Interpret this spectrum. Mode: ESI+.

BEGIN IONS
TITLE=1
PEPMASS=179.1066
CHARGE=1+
56.9652 20
58.0656 4
97.9913 9
107.0493 20 C7H7O+
116.0015 9
119.0490 15 C8H7O+
128.9505 4
135.0804 100 C9H11O+
155.9754 16
179.1066 27 C11H15O2+ (precursor)
END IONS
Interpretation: Ion C11H15O2+, likely [M+H]+ of C11H14O2; structure open. (p = 0.90). It comes off at 2.9 min.

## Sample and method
Organism or sample type: Homo sapiens
Mass spectrometer: Q Exactive
Material: saliva
Extract: 80% methanol
Time: 12:00 h
Dataset: SEED - Saliva Dataset
MassIVE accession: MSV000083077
